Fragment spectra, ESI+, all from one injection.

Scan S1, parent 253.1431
105.0697 6 C8H9+ (C6H12O4 lost)
119.0853 18 C9H11+ (C5H10O4 lost)
133.1009 48 C10H13+ (C4H8O4 lost)
135.0801 7 C9H11O+ (C5H10O3 lost)
147.1165 34 C11H15+ (C3H6O4 lost)
157.1008 15 C12H13+ (C2H8O4 lost)
161.0957 51 C11H13O+ (C3H8O3 lost)
175.1114 100 C12H15O+ (C2H6O3 lost)
176.1147 6
177.1270 7 C12H17O+ (C2H4O3 lost)
189.1270 9 C13H17O+ (CH2O2 + H2O lost)
193.1220 23 C12H17O2+ (C2H4O2 lost)
203.1063 81 C13H15O2+ (CH6O2 lost)
207.1375 64 C13H19O2+ (CH2O2 lost)
212.1279 8
217.1218 15 C14H17O2+ (2 H2O lost)
221.1168 22 C13H17O3+ (CH4O lost)
235.1320 38 C14H19O3+ (H2O lost)
Assignment: Ion formula C14H21O4+; adduct and structure open. Estimated probability 1.00. tR 4.8 min.

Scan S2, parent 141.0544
55.0181 12 C3H3O+ (C4H6O2 lost)
55.0544 1 C4H7+ (C3H2O3 lost)
67.0542 4 C5H7+ (C2H2O3 lost)
72.0442 1
74.0599 1
81.0697 1
95.0490 17 C6H7O+ (CH2O2 lost)
95.0852 2
96.0442 2
97.0283 5 C5H5O2+ (C2H4O lost)
97.0645 1 C6H9O+ (CO2 lost)
100.0391 9
112.0391 1
115.0388 6 C5H7O3+ (C2H2 lost)
123.0438 15 C7H7O2+ (H2O lost)
124.0391 3
125.0232 4 C6H5O3+ (CH4 lost)
141.0544 100 precursor
Assignment: Ion C7H9O3+, likely [M+H]+ of C7H8O3; structure open. Estimated probability 0.95. tR 4.9 min.

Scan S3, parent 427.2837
67.0542 15 C5H7+
85.0646 55 C5H9O+
113.0595 32 C6H9O2+
123.0802 16 C8H11O+
143.0853 22 C11H11+
145.1009 17 C11H13+
157.1008 15 C12H13+
159.1165 16 C12H15+
187.1478 18 C14H19+
209.1321 19 C16H17+
249.1636 34 C19H21+ (C8H18O4 lost)
267.1739 100 C19H23O+ (C8H16O3 lost)
287.1614 17
297.2200 21 C21H29O+ (C6H10O3 lost)
343.1894 40 C21H27O4+ (C6H12 lost)
391.2622 24 C27H35O2+ (2 H2O lost)
409.2726 56 C27H37O3+ (H2O lost)
427.2819 51 precursor
Assignment: Ion formula C27H39O4+; adduct and structure open. Class: Steroids and steroid derivatives. Estimated probability 0.99. tR 4.9 min.

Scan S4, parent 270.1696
95.0853 10 C7H11+ (C7H13NO4 lost)
119.0853 12 C9H11+ (C5H13NO4 lost)
133.1009 27 C10H13+ (C4H11NO4 lost)
141.0695 9 C11H9+ (C3H15NO4 lost)
143.0853 11 C11H11+ (C3H13NO4 lost)
147.1166 17 C11H15+ (C3H9NO4 lost)
155.0851 9 C12H11+ (C2H13NO4 lost)
157.1008 16 C12H13+ (C2H11NO4 lost)
161.0957 37 C11H13O+ (C3H11NO3 lost)
175.1114 66 C12H15O+ (C2H9NO3 lost)
185.0959 7 C13H13O+ (CH11NO3 lost)
193.1220 11 C12H17O2+ (C2H7NO2 lost)
197.1322 8
203.1063 100 C13H15O2+ (CH9NO2 lost)
207.1375 79 C13H19O2+ (CH5NO2 lost)
221.1167 41 C13H17O3+ (CH7NO lost)
235.1323 93 C14H19O3+ (H2O + NH3 lost)
253.1426 56 C14H21O4+ (NH3 lost)
Assignment: Ion formula C14H24NO4+; adduct and structure open. Estimated probability 1.00. tR 4.9 min.

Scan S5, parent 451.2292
139.0363 32 C5H8NaO3+
198.1121 5
317.1714 100 C17H26NaO4+ (C5H10O4 lost)
318.1748 11
394.0696 3
415.2082 20
416.2118 3
418.1895 3
419.2020 5 C21H32NaO7+ (CH4O lost)
433.2184 44 C22H34NaO7+ (H2O lost)
434.2218 6
451.2288 69 precursor
Assignment: Ion C22H36NaO8+, likely [M+Na]+ of C22H36O8; structure open. Estimated probability 0.91. tR 4.9 min.

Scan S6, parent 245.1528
105.0697 10 C8H9+ (C8H12O2 lost)
131.0852 12 C10H11+ (C6H10O2 lost)
133.1009 11 C10H13+ (C6H8O2 lost)
143.0852 14 C11H11+ (C5H10O2 lost)
145.1009 38 C11H13+ (C5H8O2 lost)
146.1088 16 C11H14+•
147.1166 12 C11H15+ (C5H6O2 lost)
157.1008 24 C12H13+ (C4H8O2 lost)
159.1164 12 C12H15+ (C4H6O2 lost)
171.1164 23 C13H15+ (C3H6O2 lost)
173.1321 10 C13H17+ (C3H4O2 lost)
185.0958 10 C13H13O+ (C3H8O lost)
189.1270 12 C13H17O+ (C3H4O lost)
199.1477 38 C15H19+ (CH2O2 lost)
201.1270 9 C14H17O+ (C2H4O lost)
217.1581 19 C15H21O+ (CO lost)
227.1425 25 C16H19O+ (H2O lost)
245.1531 100 precursor
Assignment: Ion formula C16H21O2+; adduct and structure open. Estimated probability 1.00. tR 4.9 min.

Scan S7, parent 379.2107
87.0439 83 C4H7O2+
95.0854 34 C7H11+
107.0854 32 C8H11+
115.0388 45 C5H7O3+
119.0853 100 C9H11+
133.1009 40 C10H13+
145.1009 38 C11H13+
147.1165 46 C11H15+
159.1165 38 C12H15+
175.1477 48 C13H19+
203.1427 48 C14H19O+ (C7H12O5 lost)
221.1531 97 C14H21O2+ (C7H10O4 lost)
229.1582 73 C16H21O+ (C5H10O5 lost)
297.1841 51 C20H25O2+ (CH6O4 lost)
315.1946 55 C20H27O3+ (CH2O2 + H2O lost)
325.1791 51 C21H25O3+ (3 H2O lost)
343.1894 95 C21H27O4+ (2 H2O lost)
361.2000 64 C21H29O5+ (H2O lost)
Assignment: Ion formula C21H31O6+; adduct and structure open. Estimated probability 1.00. tR 4.9 min.
Structure candidates for C21H30O6 [M+H]+, most likely first: Tricycloalterfurene F, CC(=CC1CC2(C)OC3=C(CC2O1)C(=O)C(O)CC3)CCCC(C)C(=O)O: 7%; Tricycloalterfurene E, CC(=CC1CC2(C)OC3=C(CC2O1)C(=O)CCC3O)CCCC(C)C(=O)O: 3%; not listed: 90%

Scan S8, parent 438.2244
81.0698 2 C6H9+
93.0697 2 C7H9+
95.0854 2 C7H11+
107.0854 2 C8H11+
109.1009 2 C8H13+
119.0853 2 C9H11+
121.1008 2
133.1010 2 C10H13+
145.1008 2 C11H13+
147.1166 2 C11H15+
210.0370 7 C7H9NNaO5+
394.1980 17 C22H29NNaO4+ (C2H4O lost)
395.2017 3
401.1901 3
405.2002 5
419.1996 7
420.2058 4
438.2233 100 precursor
Assignment: Ion C24H33NNaO5+, likely [M+Na]+ of C24H33NO5; structure open. Estimated probability 0.91. tR 4.9 min.

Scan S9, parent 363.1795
119.0853 16 C9H11+
121.1009 16
123.0438 100 C7H7O2+
133.1010 14 C10H13+
145.1009 14 C11H13+
161.0957 26 C11H13O+
163.1114 23 C11H15O+
179.1063 19 C11H15O2+ (C9H12O4 lost)
181.1219 26 C11H17O2+ (C9H10O4 lost)
223.1685 14 C14H23O2+ (C6H4O4 lost)
225.1268 17 C16H17O+ (C4H10O5 lost)
239.1427 17 C17H19O+ (C3H8O5 lost)
257.1532 28 C17H21O2+ (C3H6O4 lost)
267.1374 29 C18H19O2+ (C2H8O4 lost)
285.1480 42 C18H21O3+ (C2H6O3 lost)
303.1584 32 C18H23O4+ (C2H4O2 lost)
327.1944 22
345.2051 30
Assignment: Ion C20H27O6+, likely [M+H]+ of C20H26O6; structure open. Estimated probability 0.95. tR 4.9 min.

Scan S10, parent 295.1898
93.0697 26 C7H9+
95.0853 32 C7H11+
107.0853 33 C8H11+ (C9H16O4 lost)
119.0853 100 C9H11+ (C8H16O4 lost)
133.1009 35 C10H13+ (C7H14O4 lost)
145.1009 42 C11H13+ (C6H14O4 lost)
147.1164 41 C11H15+ (C6H12O4 lost)
157.1008 50 C12H13+ (C5H14O4 lost)
159.1164 57 C12H15+ (C5H12O4 lost)
161.0957 29 C11H13O+ (C6H14O3 lost)
171.1163 46
175.1477 32 C13H19+ (C4H8O4 lost)
185.1320 29 C14H17+ (C3H10O4 lost)
203.1426 39 C14H19O+ (C3H8O3 lost)
213.1633 46 C16H21+ (CH6O4 lost)
221.1529 63 C14H21O2+ (C3H6O2 lost)
229.1581 59 C16H21O+ (CH6O3 lost)
259.1688 55 C17H23O2+ (2 H2O lost)
Assignment: Ion C17H27O4+, likely [M+H]+ of C17H26O4; structure open. Estimated probability 0.84. tR 4.9 min.

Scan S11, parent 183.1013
123.0438 16 C7H7O2+ (C3H8O lost)
125.0595 9 C7H9O2+ (C3H6O lost)
139.0751 14 C8H11O2+ (C2H4O lost)
141.0544 100 C7H9O3+ (C3H6 lost)
142.0578 4
165.0907 15 C10H13O2+ (H2O lost)
166.0846 3
167.0699 7 C9H11O3+ (CH4 lost)
183.1013 41 precursor
Assignment: Ion C10H15O3+, likely [M+H]+ of C10H14O3; structure open. Estimated probability 0.95. tR 4.9 min.
Structure candidates for C10H14O3 [M+H]+, most likely first: CC1CCC2=C(CC(O)CC2=O)O1 (in silico): 6%; CC1CCC2=C(O1)C(O)CCC2=O (in silico): 6%; CC(C)C1CC2=C(OCCO2)C1=O: 3%; Phomopone A, CC1CCC2=C(CCC(O)C2=O)O1: 3%; CC1CC(O)C2=C(CCCC2=O)O1 (in silico): 3%; not listed: 79%

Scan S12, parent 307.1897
81.0698 20 C6H9+
93.0697 16 C7H9+
95.0853 18 C7H11+
109.1010 51 C8H13+ (C10H14O4 lost)
119.0854 26 C9H11+ (C9H16O4 lost)
131.0853 21 C10H11+ (C8H16O4 lost)
133.1009 18 C10H13+ (C8H14O4 lost)
139.0751 33 C8H11O2+ (C10H16O2 lost)
145.1009 61 C11H13+ (C7H14O4 lost)
159.0802 16 C11H11O+ (C7H16O3 lost)
159.1165 29 C12H15+ (C6H12O4 lost)
173.0958 100 C12H13O+ (C6H14O3 lost)
187.1478 54 C14H19+ (C4H8O4 lost)
191.1064 32 C12H15O2+ (C6H12O2 lost)
201.1635 21 C15H21+ (C3H6O4 lost)
229.1583 62 C16H21O+ (C2H6O3 lost)
247.1688 47 C16H23O2+ (C2H4O2 lost)
289.1811 18
Assignment: Ion formula C18H27O4+; adduct and structure open. Estimated probability 1.00. tR 5.0 min.

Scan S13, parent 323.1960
97.0282 2
138.0911 13 C8H12NO+ (C9H15NO3 lost)
139.0752 2
150.0910 6 C9H12NO+ (C8H15NO3 lost)
154.0859 2
156.1016 68 C8H14NO2+ (C9H13NO2 lost)
157.1052 4
168.1015 9 C9H14NO2+ (C8H13NO2 lost)
287.1748 34 C17H23N2O2+ (2 H2O lost)
288.1783 4
305.1852 25 C17H25N2O3+ (H2O lost)
306.1884 3
323.1956 100 precursor
Assignment: Best ion formula, uncertain: C17H27N2O4+. Estimated probability 0.82. tR 5.0 min.

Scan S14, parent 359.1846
85.0292 38 C4H5O2+
107.0853 22 C8H11+
109.1010 19 C8H13+
119.0853 25 C9H11+
121.1009 29
123.0438 47 C7H7O2+
125.0958 25 C8H13O+
145.1009 28 C11H13+
157.1008 24 C12H13+
201.1270 20 C14H17O+ (C7H10O4 lost)
219.1373 23 C14H19O2+ (C7H8O3 lost)
227.1423 26 C16H19O+ (C5H8O4 lost)
261.1115 28 C15H17O4+ (C6H10O lost)
295.1685 23 C20H23O2+ (CH2O2 + H2O lost)
313.1791 29 C20H25O3+ (CH2O2 lost)
323.1635 23 C21H23O3+ (2 H2O lost)
341.1738 82 C21H25O4+ (H2O lost)
359.1840 100 precursor
Assignment: Ion formula C21H27O5+; adduct and structure open. Estimated probability 1.00. tR 5.0 min.

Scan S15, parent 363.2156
119.0853 37 C9H11+
121.1009 32
123.0438 100 C7H7O2+
133.1009 28 C10H13+
145.1009 40 C11H13+
161.0957 35 C11H13O+
163.1113 38 C11H15O+
172.0752 51
178.0835 63
187.1478 38 C14H19+ (C7H12O5 lost)
201.1634 31 C15H21+ (C6H10O5 lost)
257.1531 36 C17H21O2+ (C4H10O3 lost)
267.1375 38 C18H19O2+ (C3H12O3 lost)
285.1480 53 C18H21O3+ (C3H10O2 lost)
303.1582 41 C18H23O4+ (C3H8O lost)
327.1942 44 C21H27O3+ (2 H2O lost)
345.2047 61 C21H29O4+ (H2O lost)
363.2165 51 precursor
Assignment: Ion formula C21H31O5+; adduct and structure open. Estimated probability 1.00. tR 5.0 min.

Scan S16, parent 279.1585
81.0697 33 C6H9+ (C10H14O4 lost)
95.0489 32 C6H7O+ (C10H16O3 lost)
95.0853 71 C7H11+ (C9H12O4 lost)
119.0853 26 C9H11+ (C7H12O4 lost)
139.0751 29 C8H11O2+ (C8H12O2 lost)
145.1008 26 C11H13+ (C5H10O4 lost)
159.1164 23 C12H15+ (C4H8O4 lost)
173.1321 82 C13H17+ (C3H6O4 lost)
187.1478 36 C14H19+ (C2H4O4 lost)
215.1425 58 C15H19O+ (CH2O2 + H2O lost)
217.0852 24 C13H13O3+ (C3H10O lost)
219.0572 29
233.1530 100 C15H21O2+ (CH2O2 lost)
243.1373 30 C16H19O2+ (2 H2O lost)
251.1791 21
261.0752 23
261.1470 43
279.1584 38 precursor
Assignment: Ion formula C16H23O4+; adduct and structure open. Estimated probability 1.00. tR 5.0 min.

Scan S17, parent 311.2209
71.0854 89 C5H11+
81.0697 37 C6H9+
93.0697 34 C7H9+
95.0853 31 C7H11+
99.0802 100 C6H11O+
107.0854 32 C8H11+
127.1115 37 C8H15O+ (C10H16O3 lost)
133.1009 71 C10H13+ (C8H18O4 lost)
141.0908 84 C8H13O2+ (C10H18O2 lost)
149.0958 31 C10H13O+ (C8H18O3 lost)
159.1165 57
161.0957 45 C11H13O+ (C7H18O3 lost)
177.1270 62 C12H17O+ (C6H14O3 lost)
179.1062 85 C11H15O2+ (C7H16O2 lost)
213.9741 34
231.9846 35
275.2005 99 C18H27O2+ (2 H2O lost)
293.2130 84
Assignment: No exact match. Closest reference: FA 18:2;O ([M+H]+ 297.2424), shifted by +13.9793 (+O -H2). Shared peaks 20, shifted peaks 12. Ion C18H31O4+, neutral C18H30O4. The formula is firmer than the structure. tR 5.0 min.

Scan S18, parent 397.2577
81.0697 40 C6H9+
95.0853 69 C7H11+
107.0853 51 C8H11+
119.0853 97 C9H11+
121.1009 42
133.1009 42 C10H13+
145.1008 44 C11H13+
147.1165 39 C11H15+
159.1165 46 C12H15+
161.1321 52 C12H17+
175.1478 62 C13H19+
185.1321 58 C14H17+
203.1426 89 C14H19O+ (C8H18O5 lost)
221.1531 100 C14H21O2+ (C8H16O4 lost)
287.1998 91 C19H27O2+ (C3H10O4 lost)
343.2260 42 C22H31O3+ (3 H2O lost)
361.2368 85 C22H33O4+ (2 H2O lost)
379.2477 74 C22H35O5+ (H2O lost)
Assignment: Ion formula C22H37O6+; adduct and structure open. Estimated probability 0.95. tR 5.1 min.

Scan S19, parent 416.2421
84.0442 39 C4H6NO+
102.0548 26 C4H8NO2+
152.0339 65 C7H6NO3+
159.1164 26 C12H15+
161.1322 19 C12H17+
166.0859 32 C9H12NO2+
170.0443 20 C7H8NO4+
173.1321 41 C13H17+
188.0549 100 C7H10NO5+
201.1631 25 C15H21+
210.1120 60 C11H16NO3+
227.1787 29 C17H23+ (C7H11NO5 lost)
229.1945 34 C17H25+ (C7H9NO5 lost)
336.1949 23 C22H26NO2+ (C2H8O3 lost)
370.2368 59 C23H32NO3+ (CH2O2 lost)
380.2201 35 C24H30NO3+ (2 H2O lost)
398.2313 55 C24H32NO4+ (H2O lost)
416.2434 49 precursor
Assignment: Ion formula C24H34NO5+; adduct and structure open. Estimated probability 1.00. tR 5.1 min.

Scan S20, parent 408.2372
56.0497 6 C3H6N+
74.0599 32 C3H8NO+
83.0489 2
102.0548 20 C4H8NO2+
109.1010 2
120.0653 100 C4H10NO3+
121.0693 3
145.1008 2
159.1164 2
175.1478 2
199.1476 3
243.1374 17 C16H19O2+ (C6H15NO4 lost)
261.1479 12 C16H21O3+ (C6H13NO3 lost)
271.1687 6 C18H23O2+ (C4H11NO4 lost)
289.1791 44 C18H25O3+ (C4H9NO3 lost)
290.1826 6
390.2267 4
408.2369 8 precursor
Assignment: Ion C22H34NO6+, likely [M+H]+ of C22H33NO6; structure open. Estimated probability 0.94. tR 5.1 min.

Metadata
Species: Alternaria
Instrument: Q Exactive
Preparation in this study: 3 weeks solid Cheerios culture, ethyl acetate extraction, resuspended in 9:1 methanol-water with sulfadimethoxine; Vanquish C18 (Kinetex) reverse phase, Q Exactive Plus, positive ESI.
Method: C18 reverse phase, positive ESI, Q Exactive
Extract: ethyl acetate
Material: fungal culture extract
Time: 3 weeks
Dataset: Chemical and Genetic Fungal Diversity
